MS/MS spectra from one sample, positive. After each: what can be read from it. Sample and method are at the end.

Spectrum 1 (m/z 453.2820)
(174.0719 7)
(184.1103 7)
(193.1184 6) C10H18NaO2+
(205.1180 6) C11H18NaO2+
(226.1228 8)
(235.1263 9)
(267.1276 8)
(295.1500 9) C14H24NaO5+
(349.2032 8)
(351.2505 110)
(352.2545 28)
(375.2508 50)
(376.2502 8)
(393.2605 67) C21H38NaO5+
(394.2652 13)
(451.2668 14)
(453.2821 999) precursor
-> Likely formula C23H42O7 ([M+Na]+, ion C23H42NaO7+). Confidence 0.94. RT 5.3 min.

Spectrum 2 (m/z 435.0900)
(97.0277 40)
(98.9749 68)
(116.9861 63)
(119.0500 161) C8H7O+
(147.0438 999) C9H7O2+
(148.0476 134)
(158.9961 55)
(165.0539 142)
(167.0308 42) C6H8NaO4+
(170.9958 54)
(173.0105 47)
(177.0074 86)
(182.9950 62)
(185.0409 83) C6H10NaO5+
(187.0385 86)
(201.0054 131)
(219.0172 129)
(227.0544 146)
(237.0286 96)
(257.0324 62)
(261.0192 43)
(271.0419 675) C9H12NaO8+
(272.0473 59)
(289.0527 42)
(349.0889 59) C15H18NaO8+
(383.0659 63)
(391.1002 158) C17H20NaO9+
(435.0908 336) precursor
-> Likely formula C18H20O11 ([M+Na]+, ion C18H20NaO11+). Confidence 0.98. RT 3.5 min.

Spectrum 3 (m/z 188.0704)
(116.0491 37)
(117.0581 215)
(128.0491 147) C9H6N+
(129.0544 48)
(130.0656 271) C9H8N+
(131.0746 40)
(132.0826 60)
(133.0516 41)
(144.0447 999) C9H6NO+
(145.0513 606)
(146.0572 91)
(156.0441 110) C10H6NO+
(157.0477 30)
(160.0746 452) C10H10NO+
(161.0475 62)
(161.0781 54)
(188.0732 54)
-> Composition C11H10NO2+; not identified further. Confidence 1.00. RT 3.5 min.

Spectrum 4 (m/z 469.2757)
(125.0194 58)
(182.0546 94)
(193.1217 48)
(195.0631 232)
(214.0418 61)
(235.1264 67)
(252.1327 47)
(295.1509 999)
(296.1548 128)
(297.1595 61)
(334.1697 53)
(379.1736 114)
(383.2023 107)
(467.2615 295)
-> Unknown. RT 5.5 min.

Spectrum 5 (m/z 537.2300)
(123.0822 44)
(151.1108 40)
(163.1126 61) C11H15O+
(181.1256 43)
(191.1061 64)
(217.0484 63)
(315.1208 44) C16H20NaO5+
(366.1039 71)
(374.1677 148)
(375.1774 804) C19H28NaO6+
(376.1801 87)
(537.2294 999) precursor
-> Likely formula C25H38O11 ([M+Na]+, ion C25H38NaO11+). Class: Organooxygen compounds. Confidence 0.94. RT 3.8 min.

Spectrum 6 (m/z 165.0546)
(65.0405 50)
(91.0557 814) C7H7+
(92.0588 57)
(95.0510 36)
(118.0426 30)
(119.0498 999) C8H7O+
(120.0533 85)
(147.0439 614) C9H7O2+
(148.0470 69)
-> Composition C9H9O3+; not identified further. Class: Cinnamic acids and derivatives. Confidence 1.00. RT 3.2 min.

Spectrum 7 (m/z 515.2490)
(85.0281 35) C4H5O2+
(103.0403 61)
(107.0512 49)
(107.0858 125) C8H11+
(109.0286 56) C6H5O2+
(121.0641 35) C8H9O+
(121.0999 67) C9H13+
(127.0393 295)
(133.0652 82) C9H9O+
(133.1017 924) C10H13+
(134.1056 104)
(135.0808 113) C9H11O+
(136.0831 39)
(137.0959 661) C9H13O+
(138.0983 57)
(145.0492 146) C6H9O4+
(147.0412 39)
(149.1328 199) C11H17+
(150.1375 47)
(163.1483 35) C12H19+
(173.1338 122) C13H17+
(174.1351 37)
(187.0621 43)
(189.1277 33)
(191.1430 999) C13H19O+
(192.1450 173)
(209.1525 43) C13H21O2+
(515.2452 31) precursor
-> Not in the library, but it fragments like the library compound (CC1=C(C=CC(C)OC2OC(CO)C(O)C(O)C2OC2OCC(O)(CO)C2O)C(C)(C)CC(=O)C1) offset by +12.0000 = +C. That gives C25H38O11 ([M+H]+). The link is tentative. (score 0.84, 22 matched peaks). RT 4.3 min.

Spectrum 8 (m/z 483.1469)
(85.0296 121) C4H5O2+
(127.0394 35)
(129.0509 28)
(130.0640 147)
(144.0796 47)
(170.0617 27)
(172.0746 158)
(173.0801 38)
(176.0710 339)
(188.0692 56)
(189.0514 31)
(218.0806 197)
(227.0514 51)
(228.0639 28)
(230.0854 27)
(234.0871 450)
(235.0939 324) C11H16NaO4+
(236.0940 51)
(253.1056 27)
(271.0390 104)
(379.1380 35)
(397.1484 271)
(398.1499 42)
(421.1554 30)
(439.1573 904) C19H28NaO10+
(440.1625 234)
(452.1257 26)
(483.1475 999) precursor
-> Likely formula C20H28O12 ([M+Na]+, ion C20H28NaO12+). Confidence 0.93. RT 3.3 min.
Possible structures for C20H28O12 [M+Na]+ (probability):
- COc1cc(CCCO)cc(OC)c1OC1OC(COC(=O)CC(=O)O)C(O)C(O)C1O (in silico) (0.15)
- other (0.85)

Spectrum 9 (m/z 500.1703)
(105.0695 78) C8H9+
(127.0391 40)
(130.0490 30)
(133.0650 213) C9H9O+
(137.0577 39)
(147.0464 32)
(161.0599 999) C10H9O2+
(162.0233 54) C5H8NO3S+
(162.0624 109)
(179.0477 174)
(193.0868 265) C11H13O3+
(194.0906 56)
(233.0593 115)
(235.0960 101) C13H15O4+
(245.0594 31)
(289.0546 35)
(308.0905 67)
(309.0930 33)
(455.2177 31)
(497.2023 93)
(498.1975 112)
-> Likely formula C21H29N3O9S ([M+H]+, ion C21H30N3O9S+). Class: Carboxylic acids and derivatives. Confidence 0.97. RT 3.5 min.
Possible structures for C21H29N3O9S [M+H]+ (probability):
- S-sinapylglutathione, COc1cc(C=CCSCC(NC(=O)CCC(N)C(=O)O)C(=O)NCC(=O)O)cc(OC)c1O (0.43)
- sinapyl-glutathione, COc1cc(C=CCNC(CCC(=O)NC(CS)C(=O)NCC(=O)O)C(=O)O)cc(OC)c1O (0.06)
- other (0.51)

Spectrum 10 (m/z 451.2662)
(113.0620 13)
(349.2341 266)
(350.2410 47)
(373.2354 30)
(374.2337 18)
(391.2438 34) C21H36NaO5+
(392.2506 19)
(449.2473 24)
(451.2666 999) precursor
-> Likely formula C23H40O7 ([M+Na]+, ion C23H40NaO7+). Confidence 0.97. RT 5.2 min.

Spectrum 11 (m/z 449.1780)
(287.1252 999) C15H20NaO4+
(288.1282 170)
(449.1769 245) precursor
-> Likely formula C21H30O9 ([M+Na]+, ion C21H30NaO9+). Confidence 0.93. RT 3.8 min.

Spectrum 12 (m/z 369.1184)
(71.0157 39)
(73.0295 69) C3H5O2+
(85.0300 114) C4H5O2+
(91.0554 999) C7H7+
(92.0585 74)
(95.0134 77) C5H3O2+
(99.0112 62)
(101.0254 82)
(113.0231 327) C5H5O3+
(123.0053 58)
(141.0193 210) C6H5O4+
(159.0294 52) C6H7O5+
(169.0485 64) C8H9O4+
(193.0876 265) C11H13O3+
(194.0921 58)
(197.0450 56) C9H9O5+
(221.0816 60) C12H13O4+
-> Composition C17H21O9+; not identified further. Class: Organooxygen compounds. Confidence 0.98. RT 3.3 min.

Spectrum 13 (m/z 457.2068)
(107.0478 40) C7H7O+
(107.0857 102) C8H11+
(109.1005 26)
(121.1017 67) C9H13+
(123.0792 24)
(127.0394 51) C6H7O3+
(133.0645 46) C9H9O+
(133.1011 999) C10H13+
(134.1046 81)
(135.0805 167) C9H11O+
(137.0959 822) C9H13O+
(138.0989 57)
(145.0505 23)
(147.1160 52) C11H15+
(149.0940 39)
(149.1324 311) C11H17+
(150.1354 42)
(151.1125 29)
(159.0294 34)
(163.1496 40) C12H19+
(165.1264 46) C11H17O+
(173.1329 93) C13H17+
(174.1346 22)
(189.1339 22)
(191.1428 462) C13H19O+
(192.1467 65)
(209.1536 106) C13H21O2+
-> Composition C22H33O10+; not identified further. Class: Fatty Acyls. Confidence 1.00. RT 4.2 min.

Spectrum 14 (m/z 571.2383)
(103.0399 119) C4H7O3+
(109.0280 55) C6H5O2+
(121.0651 41) C8H9O+
(127.0388 264) C6H7O3+
(135.0804 112) C9H11O+
(137.0608 54) C8H9O2+
(145.0493 142) C6H9O4+
(149.0957 86) C10H13O+
(159.1162 42) C12H15+
(163.0754 151) C10H11O2+
(173.0957 73) C12H13O+
(173.1324 134) C13H17+
(185.1347 30)
(187.1114 431) C13H15O+
(188.1157 41)
(191.0706 97) C11H11O3+
(201.1280 439) C14H17O+
(202.1303 80)
(205.1214 215) C13H17O2+
(211.1103 47) C15H15O+
(219.1385 186) C14H19O2+
(220.1406 40)
(229.1214 720) C15H17O2+
(230.1262 84)
(247.1327 999) C15H19O3+
(248.1358 154)
(265.1441 55) C15H21O4+
(569.2936 154)
-> Likely formula C27H38O13 ([M+H]+, ion C27H39O13+). Confidence 0.93. RT 4.2 min.
Possible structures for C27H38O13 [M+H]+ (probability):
- CC(C=CC1(O)C(C)=CC(=O)CC1(C)C)=CC(=O)OC(C)(CC(=O)O)CC(=O)OC1OC(CO)C(O)C(O)C1O (in silico) (0.11)
- CC(C=CC1C(C)=CC(=O)CC1(C)C(=O)O)=CCOC1OC(COC(=O)CC(C)(O)CC(=O)O)C(O)C(O)C1O (in silico) (0.04)
- other (0.85)

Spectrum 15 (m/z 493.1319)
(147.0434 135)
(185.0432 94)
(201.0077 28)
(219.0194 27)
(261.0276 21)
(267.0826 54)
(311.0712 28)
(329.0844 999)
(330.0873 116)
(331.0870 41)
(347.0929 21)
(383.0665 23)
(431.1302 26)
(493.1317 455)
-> Likely formula C21H26O12 ([M+Na]+, ion C21H26NaO12+). Confidence 0.96. RT 3.7 min.
Possible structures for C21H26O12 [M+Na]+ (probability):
- CC(O)(CC(=O)O)CC(=O)OCC1OC(OC(=O)C=Cc2ccc(O)cc2)C(O)C(O)C1O (in silico) (0.07)
- CC(O)(CC(=O)O)CC(=O)OCC1OC(Oc2ccc(C=CC(=O)O)cc2)C(O)C(O)C1O (in silico) (0.04)
- other (0.89)

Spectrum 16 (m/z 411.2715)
(153.0688 16)
(209.0833 12)
(227.0969 10)
(253.1443 12)
(267.1273 14)
(276.1974 9)
(278.2109 10)
(294.2050 13)
(351.2510 114) C19H36NaO4+
(352.2563 22)
(358.2727 11)
(393.2608 18) C21H38NaO5+
(409.2562 12)
(411.2702 999) precursor
-> Likely formula C21H40O6 ([M+Na]+, ion C21H40NaO6+). Confidence 0.94. RT 4.9 min.

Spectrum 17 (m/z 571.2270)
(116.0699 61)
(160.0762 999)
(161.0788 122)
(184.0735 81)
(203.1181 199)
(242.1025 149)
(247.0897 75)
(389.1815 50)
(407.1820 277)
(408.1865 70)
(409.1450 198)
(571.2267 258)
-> Unknown. RT 3.7 min.

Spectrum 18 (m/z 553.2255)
(123.0824 6)
(127.0409 5)
(184.0738 11)
(185.0421 6)
(207.1397 8) C13H19O2+
(285.0948 17)
(323.1167 8)
(329.0840 20)
(341.1290 6)
(345.0773 9) C12H18NaO10+
(347.0950 60)
(348.0950 9)
(365.1250 10) C18H21O8+
(391.1698 5)
(409.1834 28)
(410.1856 9)
(425.1444 15)
(443.1559 8)
(451.1944 13)
(491.2257 197) C24H36NaO9+
(492.2311 50)
(493.2062 35)
(494.2099 10)
(535.2176 19) C25H36NaO11+
(536.2120 12)
(537.2339 6)
(553.2258 999) precursor
-> Likely formula C25H38O12 ([M+Na]+, ion C25H38NaO12+). Confidence 0.94. RT 3.7 min.
Possible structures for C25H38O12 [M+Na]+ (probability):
- CC1=CC(=O)CC(C)(C)C1(O)C=CC(C)OC1OC(COC(=O)CC(C)(O)CC(=O)O)C(O)C(O)C1O (0.36)
- other (0.64)

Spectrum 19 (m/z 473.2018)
(85.0294 51) C4H5O2+
(85.0665 61) C5H9O+
(95.0863 637) C7H11+
(96.0894 44)
(107.0861 66) C8H11+
(113.0602 105) C6H9O2+
(119.0856 99) C9H11+
(121.1017 62) C9H13+
(123.0809 808) C8H11O+
(124.0833 72)
(127.0390 133) C6H7O3+
(135.1168 254) C10H15+
(137.0960 49) C9H13O+
(145.0489 64) C6H9O4+
(147.1166 103) C11H15+
(149.0961 660) C10H13O+
(150.0993 86)
(151.0749 93) C9H11O2+
(151.1481 96) C11H19+
(161.1326 284) C12H17+
(163.1118 84) C11H15O+
(165.1279 177) C11H17O+
(171.1181 44) C13H15+
(179.1435 82) C12H19O+
(189.1278 341) C13H17O+
(190.1295 60)
(207.1379 999) C13H19O2+
(208.1411 109)
-> Composition C22H33O11+; not identified further. Confidence 0.99. RT 3.6 min.

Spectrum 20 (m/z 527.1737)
(204.0762 32)
(271.0420 37)
(279.1205 94)
(307.1165 54)
(441.1721 254) C19H30NaO10+
(442.1754 74)
(483.1847 999) C21H32NaO11+
(484.1880 254)
(485.1924 52)
(525.1921 32)
(527.1733 717) precursor
-> Likely formula C22H32O13 ([M+Na]+, ion C22H32NaO13+). Confidence 0.98. RT 3.4 min.

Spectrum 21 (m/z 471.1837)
(113.0206 24) C3H6NaO3+
(127.0396 7)
(139.0400 13) C7H7O3+
(141.0510 13) C5H10NaO3+
(157.0453 8)
(185.0417 60) C6H10NaO5+
(189.0548 8)
(201.0358 42) C6H10NaO6+
(203.0526 24) C6H12NaO6+
(219.0633 40)
(220.0704 7)
(227.1263 12)
(234.0857 309)
(235.0923 85) C11H16NaO4+
(236.0939 9)
(243.0834 12)
(252.0944 13)
(259.0772 74)
(277.1051 27) C13H18NaO5+
(279.1233 8)
(309.1328 24)
(425.1522 7)
(431.1912 28)
(440.1616 41)
(441.1729 61) C19H30NaO10+
(442.1808 18)
(469.1684 9)
(471.1827 999) precursor
-> Likely formula C20H32O11 ([M+Na]+, ion C20H32NaO11+). Class: Benzene and substituted derivatives. Confidence 0.97. RT 3.3 min.
Possible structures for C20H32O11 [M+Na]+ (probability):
- COc1cc(CCCO)cc(OC)c1OC(CO)COC1OC(CO)C(O)C(O)C1O (in silico) (0.19)
- COc1cc(OC(CO)COC2OC(CO)C(O)C(O)C2O)c(OC)cc1CCCO (0.13)
- other (0.68)

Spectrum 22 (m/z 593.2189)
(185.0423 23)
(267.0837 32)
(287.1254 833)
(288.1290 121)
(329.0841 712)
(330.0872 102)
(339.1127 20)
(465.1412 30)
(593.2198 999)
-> Likely formula C27H38O13 ([M+Na]+, ion C27H38NaO13+). Confidence 0.99. RT 4.2 min.

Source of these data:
Source given for the study: food metagenome
Acquired on: maXis
Study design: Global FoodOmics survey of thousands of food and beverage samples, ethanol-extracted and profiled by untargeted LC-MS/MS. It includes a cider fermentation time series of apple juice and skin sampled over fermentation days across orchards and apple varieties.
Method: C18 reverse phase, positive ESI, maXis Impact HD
Extract: ethanol-water
Material: food
Project: GFOP - Food - Plate1-26;28
Tags: Food, Global FoodOmics, GFOP, Beverage
Repository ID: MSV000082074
